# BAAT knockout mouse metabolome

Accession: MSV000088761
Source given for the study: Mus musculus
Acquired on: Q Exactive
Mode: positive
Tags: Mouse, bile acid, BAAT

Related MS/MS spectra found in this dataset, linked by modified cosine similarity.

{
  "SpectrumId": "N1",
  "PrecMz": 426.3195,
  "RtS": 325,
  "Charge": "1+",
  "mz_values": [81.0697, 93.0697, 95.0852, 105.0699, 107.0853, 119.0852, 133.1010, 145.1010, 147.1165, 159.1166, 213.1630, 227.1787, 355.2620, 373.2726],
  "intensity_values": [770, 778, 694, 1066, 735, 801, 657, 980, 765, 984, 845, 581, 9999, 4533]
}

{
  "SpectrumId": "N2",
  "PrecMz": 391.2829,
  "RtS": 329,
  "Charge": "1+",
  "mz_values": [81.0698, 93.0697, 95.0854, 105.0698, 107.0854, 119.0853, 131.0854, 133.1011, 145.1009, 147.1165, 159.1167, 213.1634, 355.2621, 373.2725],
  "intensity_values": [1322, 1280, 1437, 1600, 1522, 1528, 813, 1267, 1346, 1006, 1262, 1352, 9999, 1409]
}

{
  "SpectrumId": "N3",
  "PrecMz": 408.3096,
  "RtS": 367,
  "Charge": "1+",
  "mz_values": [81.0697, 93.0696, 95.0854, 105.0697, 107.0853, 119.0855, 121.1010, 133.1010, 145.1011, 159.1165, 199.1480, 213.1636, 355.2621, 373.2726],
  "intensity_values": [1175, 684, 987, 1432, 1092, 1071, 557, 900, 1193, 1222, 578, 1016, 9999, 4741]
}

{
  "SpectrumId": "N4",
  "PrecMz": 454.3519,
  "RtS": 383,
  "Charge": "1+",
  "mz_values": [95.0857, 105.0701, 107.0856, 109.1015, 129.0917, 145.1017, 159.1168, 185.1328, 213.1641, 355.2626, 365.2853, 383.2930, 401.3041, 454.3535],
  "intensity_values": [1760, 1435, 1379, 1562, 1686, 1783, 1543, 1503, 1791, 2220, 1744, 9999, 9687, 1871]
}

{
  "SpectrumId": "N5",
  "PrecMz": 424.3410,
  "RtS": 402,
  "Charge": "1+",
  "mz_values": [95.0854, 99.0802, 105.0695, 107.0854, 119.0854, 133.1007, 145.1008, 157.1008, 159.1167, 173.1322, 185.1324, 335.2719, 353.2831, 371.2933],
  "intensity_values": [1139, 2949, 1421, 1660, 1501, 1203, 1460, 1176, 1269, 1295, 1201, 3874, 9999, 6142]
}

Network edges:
N1 - N3: 18.0099 (+H2O)
N1 - N2: 35.0367 (+H5NO)
N1 - N5: 1.9785 (+O -CH2)
N4 - N1: 28.0324 (+C2H4)

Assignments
N1: cholic acid, C24H40O5, [M+NH4]+, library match (level 2). SMILES OC1CC2CC(O)CCC2(C)C2CC(O)C3(C)C(C(C)CCC(=O)O)CCC3C12
N3: Main product ions: 373.2726 C24H37O3+, 355.2621 C24H35O2+, 159.1165 C12H15+, 145.1011 C11H13+, 105.0697 C8H9+, 81.0697 C6H9+. Ion formula C24H42NO4+; adduct and structure open.
N2: Ion formula C24H39O4+; adduct and structure open.
N5: Fragments: 371.2933 C25H39O2+, 353.2831 C25H37O+, 107.0854 C8H11+. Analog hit: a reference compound | CCC1C(O)C2C(CC(O)C3(C)C(C(C)CC(C)C(=O)O)CCC23)C2(C)CCC(O)CC12 | [M+NH4]+ | delta -44.0262 | -C2H4O. 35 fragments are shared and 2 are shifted. Ion C25H46NO4+, neutral C25H42O4. The link is tentative.
N4: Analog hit: trihydroxycholestanoic acid | CC(CCCC(C)C1CCC2C3C(O)CC4CC(O)CCC4(C)C3CC(O)C12C)C(=O)O | [M+NH4]+ | delta -14.0157 | -CH2. 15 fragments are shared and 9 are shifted. Formula C26H44O5, [M+NH4]+. The link is tentative.
